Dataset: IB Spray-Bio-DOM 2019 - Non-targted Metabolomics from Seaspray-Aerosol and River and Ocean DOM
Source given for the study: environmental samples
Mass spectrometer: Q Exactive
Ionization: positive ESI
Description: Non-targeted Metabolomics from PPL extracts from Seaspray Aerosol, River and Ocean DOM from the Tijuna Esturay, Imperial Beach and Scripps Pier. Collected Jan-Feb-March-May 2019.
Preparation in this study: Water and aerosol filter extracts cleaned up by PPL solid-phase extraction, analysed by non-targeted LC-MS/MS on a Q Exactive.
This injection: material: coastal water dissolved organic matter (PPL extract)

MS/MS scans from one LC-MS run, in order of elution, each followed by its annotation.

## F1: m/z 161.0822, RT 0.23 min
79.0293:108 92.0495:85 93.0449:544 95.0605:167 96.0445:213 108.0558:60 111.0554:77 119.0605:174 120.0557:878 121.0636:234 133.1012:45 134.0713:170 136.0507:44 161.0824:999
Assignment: Ion formula C8H9N4+; adduct and structure open. Estimated probability 1.00.
Peaks: m/z 79.0293 C4H3N2+ (loss of C4H6N2) | m/z 92.0495 C6H6N+ (loss of C2H3N3) | m/z 93.0449 C5H5N2+ (loss of C3H4N2) | m/z 95.0605 C5H7N2+ (loss of C3H2N2) | m/z 108.0558 C5H6N3+ (loss of C3H3N) | m/z 119.0605 C7H7N2+ (loss of CH2N2) | m/z 120.0557 C6H6N3+ (loss of C2H3N) | m/z 121.0636 C6H7N3+• | m/z 134.0713 C7H8N3+ (loss of HCN) | m/z 161.0824 precursor

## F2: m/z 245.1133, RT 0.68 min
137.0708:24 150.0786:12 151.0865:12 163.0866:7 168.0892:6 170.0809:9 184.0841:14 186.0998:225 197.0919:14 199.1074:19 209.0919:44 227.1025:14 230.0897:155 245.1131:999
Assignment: Ion formula C10H17N2O5+; adduct and structure open. Likely class: Carboxylic acids and derivatives. Estimated probability 1.00.
Peaks: m/z 137.0708 C7H9N2O+ | m/z 151.0865 C8H11N2O+ (loss of C2H6O4) | m/z 197.0919 C9H13N2O3+ (loss of CH4O2) | m/z 199.1074 C9H15N2O3+ (loss of CH2O2) | m/z 209.0919 C10H13N2O3+ (loss of 2 H2O) | m/z 227.1025 C10H15N2O4+ (loss of H2O) | m/z 230.0897 C9H14N2O5+• | m/z 245.1131 precursor

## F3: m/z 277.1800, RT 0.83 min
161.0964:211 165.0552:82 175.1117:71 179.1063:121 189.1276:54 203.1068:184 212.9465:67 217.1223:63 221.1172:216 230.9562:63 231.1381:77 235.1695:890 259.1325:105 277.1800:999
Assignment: Ion formula C17H25O3+; adduct and structure open. Estimated probability 1.00.
Peaks: m/z 161.0964 C11H13O+ | m/z 165.0552 C9H9O3+ | m/z 175.1117 C12H15O+ | m/z 179.1063 C11H15O2+ (loss of C6H10O) | m/z 189.1276 C13H17O+ (loss of C4H8O2) | m/z 203.1068 C13H15O2+ (loss of C4H10O) | m/z 217.1223 C14H17O2+ (loss of C3H8O) | m/z 221.1172 C13H17O3+ (loss of C4H8) | m/z 231.1381 C15H19O2+ (loss of C2H6O) | m/z 235.1695 C15H23O2+ (loss of C2H2O) | m/z 277.1800 precursor

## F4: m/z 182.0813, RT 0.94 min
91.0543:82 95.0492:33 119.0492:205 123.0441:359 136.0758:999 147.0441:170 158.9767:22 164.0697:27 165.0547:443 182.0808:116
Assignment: Level 2: Tyrosine | C9H11NO3 | [M+H]+ | NC(Cc1ccc(O)cc1)C(=O)O.
Peaks: m/z 91.0543 C7H7+ (loss of C2H5NO3) | m/z 95.0492 C6H7O+ (loss of C3H5NO2) | m/z 119.0492 C8H7O+ (loss of CH5NO2) | m/z 123.0441 C7H7O2+ (loss of C2H5NO) | m/z 136.0758 C8H10NO+ (loss of CH2O2) | m/z 147.0441 C9H7O2+ (loss of H2O + NH3) | m/z 165.0547 C9H9O3+ (loss of NH3) | m/z 182.0808 precursor

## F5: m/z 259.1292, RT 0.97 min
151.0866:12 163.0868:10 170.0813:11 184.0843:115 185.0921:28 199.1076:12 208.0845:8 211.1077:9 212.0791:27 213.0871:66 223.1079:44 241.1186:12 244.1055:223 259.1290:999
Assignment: Ion C11H19N2O5+, likely [M+H]+ of C11H18N2O5; structure open. Estimated probability 1.00.
Possible structures for C11H18N2O5 [M+H]+ (probability): 29% aplysiapalythine C, CN=C1CC(O)(CO)CC(NCC(=O)O)=C1OC | 6% COC1=C(NC=C(O)CO)CC(O)(CO)CC1=N (in silico) | 65% not listed
Peaks: m/z 151.0866 C8H11N2O+ | m/z 163.0868 C9H11N2O+ (loss of C2H8O4) | m/z 170.0813 C8H12NO3+ (loss of C3H7NO2) | m/z 184.0843 C8H12N2O3+• | m/z 185.0921 C8H13N2O3+ (loss of C3H6O2) | m/z 199.1076 C9H15N2O3+ (loss of C2H4O2) | m/z 211.1077 C10H15N2O3+ (loss of CH4O2) | m/z 212.0791 C9H12N2O4+• | m/z 213.0871 C9H13N2O4+ (loss of C2H6O) | m/z 223.1079 C11H15N2O3+ (loss of 2 H2O) | m/z 241.1186 C11H17N2O4+ (loss of H2O) | m/z 244.1055 C10H16N2O5+• | m/z 259.1290 precursor

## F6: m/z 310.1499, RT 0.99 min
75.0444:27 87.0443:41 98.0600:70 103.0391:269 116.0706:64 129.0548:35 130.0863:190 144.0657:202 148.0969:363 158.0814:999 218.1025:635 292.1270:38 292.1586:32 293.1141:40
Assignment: Ion C12H24NO8+, likely [M+H]+ of C12H23NO8; structure open. Estimated probability 0.92.
Possible structures for C12H23NO8 [M+H]+ (probability): 7% COC1OC(CC2(CO)NCC(O)C2O)C(O)C(O)C1O | 5% COC1OC(CN2CC(O)C(O)C2CO)C(O)C(O)C1O | 88% not listed
Peaks: m/z 87.0443 C4H7O2+ | m/z 98.0600 C5H8NO+ | m/z 103.0391 C4H7O3+ | m/z 116.0706 C5H10NO2+ | m/z 130.0863 C6H12NO2+ | m/z 144.0657 C6H10NO3+ | m/z 148.0969 C6H14NO3+ | m/z 158.0814 C7H12NO3+ | m/z 218.1025 C9H16NO5+ (loss of C3H8O3)

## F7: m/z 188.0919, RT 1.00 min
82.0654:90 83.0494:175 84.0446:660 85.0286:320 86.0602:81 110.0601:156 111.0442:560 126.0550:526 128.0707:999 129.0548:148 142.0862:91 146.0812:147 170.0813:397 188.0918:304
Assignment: Ion formula C8H14NO4+; adduct and structure open. Likely class: Organooxygen compounds. Estimated probability 1.00.
Peaks: m/z 82.0654 C5H8N+ | m/z 83.0494 C5H7O+ | m/z 84.0446 C4H6NO+ | m/z 85.0286 C4H5O2+ | m/z 86.0602 C4H8NO+ | m/z 110.0601 C6H8NO+ (loss of C2H6O3) | m/z 111.0442 C6H7O2+ (loss of C2H7NO2) | m/z 126.0550 C6H8NO2+ (loss of C2H6O2) | m/z 128.0707 C6H10NO2+ (loss of C2H4O2) | m/z 129.0548 C6H9O3+ (loss of C2H5NO) | m/z 142.0862 C7H12NO2+ (loss of CH2O2) | m/z 146.0812 C6H12NO3+ (loss of C2H2O) | m/z 170.0813 C8H12NO3+ (loss of H2O) | m/z 188.0918 precursor

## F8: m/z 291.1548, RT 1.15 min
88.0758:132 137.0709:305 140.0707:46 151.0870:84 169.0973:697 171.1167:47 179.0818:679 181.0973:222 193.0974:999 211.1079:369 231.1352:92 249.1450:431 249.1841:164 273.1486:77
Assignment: Ion C12H23N2O6+, likely [M+H]+ of C12H22N2O6; structure open. Estimated probability 0.94.
Peaks: m/z 88.0758 C4H10NO+ | m/z 137.0709 C7H9N2O+ | m/z 140.0707 C7H10NO2+ | m/z 151.0870 C8H11N2O+ | m/z 169.0973 C8H13N2O2+ | m/z 179.0818 C9H11N2O2+ | m/z 181.0973 C9H13N2O2+ | m/z 193.0974 C10H13N2O2+ (loss of C2H10O4) | m/z 211.1079 C10H15N2O3+ (loss of C2H8O3) | m/z 249.1450 C10H21N2O5+ (loss of C2H2O)

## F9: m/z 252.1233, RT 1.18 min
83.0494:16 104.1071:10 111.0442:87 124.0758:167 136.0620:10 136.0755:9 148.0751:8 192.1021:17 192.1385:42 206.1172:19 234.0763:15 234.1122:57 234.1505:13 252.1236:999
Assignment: Ion formula C13H18NO4+; adduct and structure open. Estimated probability 1.00.
Peaks: m/z 83.0494 C5H7O+ | m/z 104.1071 C5H14NO+ | m/z 111.0442 C6H7O2+ | m/z 124.0758 C7H10NO+ | m/z 136.0755 C8H10NO+ | m/z 148.0751 C9H10NO+ | m/z 192.1021 C11H14NO2+ (loss of C2H4O2) | m/z 206.1172 C12H16NO2+ (loss of CH2O2) | m/z 234.1122 C13H16NO3+ (loss of H2O) | m/z 252.1236 precursor

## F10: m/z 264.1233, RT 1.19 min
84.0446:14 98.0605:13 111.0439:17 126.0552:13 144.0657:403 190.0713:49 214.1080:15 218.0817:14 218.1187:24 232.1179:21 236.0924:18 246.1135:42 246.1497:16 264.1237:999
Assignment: Ion formula C14H18NO4+; adduct and structure open. Estimated probability 1.00.
Peaks: m/z 111.0439 C6H7O2+ | m/z 144.0657 C6H10NO3+ | m/z 236.0924 C12H14NO4+ (loss of C2H4) | m/z 246.1135 C14H16NO3+ (loss of H2O) | m/z 264.1237 precursor

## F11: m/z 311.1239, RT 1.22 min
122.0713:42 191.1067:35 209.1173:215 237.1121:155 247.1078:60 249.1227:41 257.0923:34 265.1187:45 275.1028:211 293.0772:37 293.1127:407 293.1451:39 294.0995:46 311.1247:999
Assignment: Ion formula C14H19N2O6+; adduct and structure open. Estimated probability 0.99.
Peaks: m/z 191.1067 C12H15O2+ | m/z 209.1173 C12H17O3+ | m/z 237.1121 C13H17O4+ (loss of CH2N2O2) | m/z 247.1078 C13H15N2O3+ (loss of CH2O2 + H2O) | m/z 249.1227 C13H17N2O3+ (loss of CH2O3) | m/z 257.0923 C14H13N2O3+ (loss of 3 H2O) | m/z 265.1187 C13H17N2O4+ (loss of CH2O2) | m/z 275.1028 C14H15N2O4+ (loss of 2 H2O) | m/z 293.1127 C14H17N2O5+ (loss of H2O) | m/z 311.1247 precursor

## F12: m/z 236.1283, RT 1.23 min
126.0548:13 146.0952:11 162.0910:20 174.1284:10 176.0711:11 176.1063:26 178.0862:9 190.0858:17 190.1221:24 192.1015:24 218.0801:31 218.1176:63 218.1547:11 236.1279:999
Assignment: Ion formula C13H18NO3+; adduct and structure open. Estimated probability 1.00.
Possible structures for C13H17NO3 [M+H]+ (probability): 16% Virosine B, O=C1C=C2CC3C(O)CC2(O1)C1CCCCN31 | 4% O=C1C=C2CC(O)C3CC2(O1)C1CCCCN31 | 3% O=C1C=C2C(O)CC3CC2(O1)C1CCCCN31 | 77% not listed
Peaks: m/z 126.0548 C6H8NO2+ | m/z 162.0910 C10H12NO+ (loss of C3H6O2) | m/z 174.1284 C12H16N+ (loss of CH2O3) | m/z 176.0711 C10H10NO2+ (loss of C3H8O) | m/z 176.1063 C11H14NO+ (loss of C2H4O2) | m/z 178.0862 C10H12NO2+ (loss of C3H6O) | m/z 190.0858 C11H12NO2+ (loss of C2H6O) | m/z 190.1221 C12H16NO+ (loss of CH2O2) | m/z 192.1015 C11H14NO2+ (loss of C2H4O) | m/z 218.1176 C13H16NO2+ (loss of H2O) | m/z 236.1279 precursor

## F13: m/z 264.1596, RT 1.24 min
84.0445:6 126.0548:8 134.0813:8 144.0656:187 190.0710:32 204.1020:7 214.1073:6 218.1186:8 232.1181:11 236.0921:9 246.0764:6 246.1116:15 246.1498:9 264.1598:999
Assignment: Ion formula C15H22NO3+; adduct and structure open. Estimated probability 0.94.
Peaks: m/z 126.0548 C6H8NO2+ | m/z 134.0813 C5H12NO3+ | m/z 144.0656 C6H10NO3+ | m/z 218.1186 C13H16NO2+ (loss of C2H6O) | m/z 246.1498 C15H20NO2+ (loss of H2O) | m/z 264.1598 precursor

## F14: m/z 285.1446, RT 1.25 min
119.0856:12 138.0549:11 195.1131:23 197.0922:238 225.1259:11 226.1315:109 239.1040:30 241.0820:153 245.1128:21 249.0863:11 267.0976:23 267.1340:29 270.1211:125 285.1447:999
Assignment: [M+H]+ of C13H20N2O5. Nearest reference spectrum Palythene, CC=CNC1=C(OC)C(=NCC(=O)O)CC(O)(CO)C1; the fit is partial, so an isomer is as likely. Alternative with the same formula: CCC=NC1=C(OC)C(=NCC(=O)O)CC(O)(CO)C1.
Peaks: m/z 138.0549 C7H8NO2+ | m/z 195.1131 C10H15N2O2+ (loss of C3H6O3) | m/z 197.0922 C9H13N2O3+ (loss of C4H8O2) | m/z 226.1315 C11H18N2O3+• | m/z 241.0820 C10H13N2O5+ (loss of C3H8) | m/z 267.1340 C13H19N2O4+ (loss of H2O) | m/z 270.1211 C12H18N2O5+• | m/z 285.1447 precursor

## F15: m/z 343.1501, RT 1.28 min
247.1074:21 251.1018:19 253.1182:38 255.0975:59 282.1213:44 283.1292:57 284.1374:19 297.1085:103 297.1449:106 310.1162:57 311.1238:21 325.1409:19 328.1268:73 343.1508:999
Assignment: Ion C15H23N2O7+, likely [M+H]+ of C15H22N2O7; structure open. Likely class: Carboxylic acids and derivatives. Estimated probability 0.97.
Peaks: m/z 247.1074 C13H15N2O3+ (loss of C2H8O4) | m/z 251.1018 C12H15N2O4+ (loss of C3H8O3) | m/z 253.1182 C12H17N2O4+ (loss of C3H6O3) | m/z 255.0975 C11H15N2O5+ (loss of C4H8O2) | m/z 282.1213 C13H18N2O5+• | m/z 283.1292 C13H19N2O5+ (loss of C2H4O2) | m/z 284.1374 C13H20N2O5+• | m/z 297.1085 C13H17N2O6+ (loss of C2H6O) | m/z 297.1449 C14H21N2O5+ (loss of CH2O2) | m/z 310.1162 C14H18N2O6+• | m/z 311.1238 C14H19N2O6+ (loss of CH4O) | m/z 328.1268 C14H20N2O7+• | m/z 343.1508 precursor

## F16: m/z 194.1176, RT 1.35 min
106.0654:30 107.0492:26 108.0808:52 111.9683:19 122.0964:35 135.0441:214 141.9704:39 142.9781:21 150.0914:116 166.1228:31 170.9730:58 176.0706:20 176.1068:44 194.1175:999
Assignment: Ion formula C11H16NO2+; adduct and structure open. Estimated probability 1.00.
Possible structures for C11H17NO3 [M+H-H2O]+ (probability): 12% isoproterenol, CC(C)NCC(O)c1ccc(O)c(O)c1 | 3% CC1(C)CC(=O)C(C=NCCO)=C(O)C1 | 85% not listed
Peaks: m/z 106.0654 C7H8N+ (loss of C4H8O2) | m/z 107.0492 C7H7O+ (loss of C4H9NO) | m/z 108.0808 C7H10N+ (loss of C4H6O2) | m/z 122.0964 C8H12N+ (loss of C3H4O2) | m/z 135.0441 C8H7O2+ (loss of C3H9N) | m/z 150.0914 C9H12NO+ (loss of C2H4O) | m/z 166.1228 C10H16NO+ (loss of CO) | m/z 176.1068 C11H14NO+ (loss of H2O) | m/z 194.1175 precursor

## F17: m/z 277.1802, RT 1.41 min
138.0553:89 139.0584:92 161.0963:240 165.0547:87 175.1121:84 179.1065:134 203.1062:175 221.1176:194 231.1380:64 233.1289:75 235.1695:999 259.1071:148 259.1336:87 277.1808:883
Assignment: Ion formula C17H25O3+; adduct and structure open. Estimated probability 1.00.
Peaks: m/z 161.0963 C11H13O+ | m/z 165.0547 C9H9O3+ | m/z 175.1121 C12H15O+ | m/z 179.1065 C11H15O2+ (loss of C6H10O) | m/z 203.1062 C13H15O2+ (loss of C4H10O) | m/z 221.1176 C13H17O3+ (loss of C4H8) | m/z 231.1380 C15H19O2+ (loss of C2H6O) | m/z 235.1695 C15H23O2+ (loss of C2H2O) | m/z 277.1808 precursor

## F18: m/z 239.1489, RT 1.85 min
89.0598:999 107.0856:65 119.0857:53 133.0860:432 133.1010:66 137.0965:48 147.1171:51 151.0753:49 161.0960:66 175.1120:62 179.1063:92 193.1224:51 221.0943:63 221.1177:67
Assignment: Ion C10H23O6+, likely [M+H]+ of C10H22O6; structure open. Estimated probability 0.94.
Possible structures for C10H22O6 [M+H]+ (probability): 30% pentaethylene glycol, OCCOCCOCCOCCOCCO | 70% not listed
Peaks: m/z 89.0598 C4H9O2+ | m/z 107.0856 C8H11+ | m/z 119.0857 C9H11+ | m/z 133.0860 C6H13O3+ | m/z 137.0965 C9H13O+ | m/z 151.0753 C9H11O2+ (loss of CH12O4)

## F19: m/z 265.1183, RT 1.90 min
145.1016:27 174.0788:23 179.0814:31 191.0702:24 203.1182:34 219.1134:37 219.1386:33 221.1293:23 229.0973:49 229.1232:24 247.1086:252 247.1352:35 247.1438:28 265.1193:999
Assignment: Ion C13H17N2O4+, likely [M+H]+ of C13H16N2O4; structure open. Estimated probability 0.72.
Peaks: m/z 145.1016 C11H13+ | m/z 179.0814 C9H11N2O2+ (loss of C4H6O2) | m/z 191.0702 C11H11O3+ (loss of C2H6N2O) | m/z 203.1182 C12H15N2O+ (loss of CH2O3) | m/z 219.1134 C12H15N2O2+ (loss of CH2O2) | m/z 221.1293 C12H17N2O2+ (loss of CO2) | m/z 229.0973 C13H13N2O2+ (loss of 2 H2O) | m/z 247.1086 C13H15N2O3+ (loss of H2O) | m/z 265.1193 precursor

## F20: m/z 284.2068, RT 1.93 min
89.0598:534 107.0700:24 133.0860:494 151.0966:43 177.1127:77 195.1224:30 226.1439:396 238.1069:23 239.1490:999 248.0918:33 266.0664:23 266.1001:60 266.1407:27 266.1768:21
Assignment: Ion C12H30NO6+, likely [M+NH4]+ of C12H26O6; structure open. Likely class: Organooxygen compounds. Estimated probability 0.90.
Possible structures for C12H26O6 [M+NH4]+ (probability): 41% 3,6,9,12,15-Pentaoxaheptadecan-1-ol, CCOCCOCCOCCOCCOCCO | 59% not listed
Peaks: m/z 89.0598 C4H9O2+ | m/z 133.0860 C6H13O3+ | m/z 151.0966 C6H15O4+ | m/z 239.1490 C10H23O6+ (loss of C2H7N)
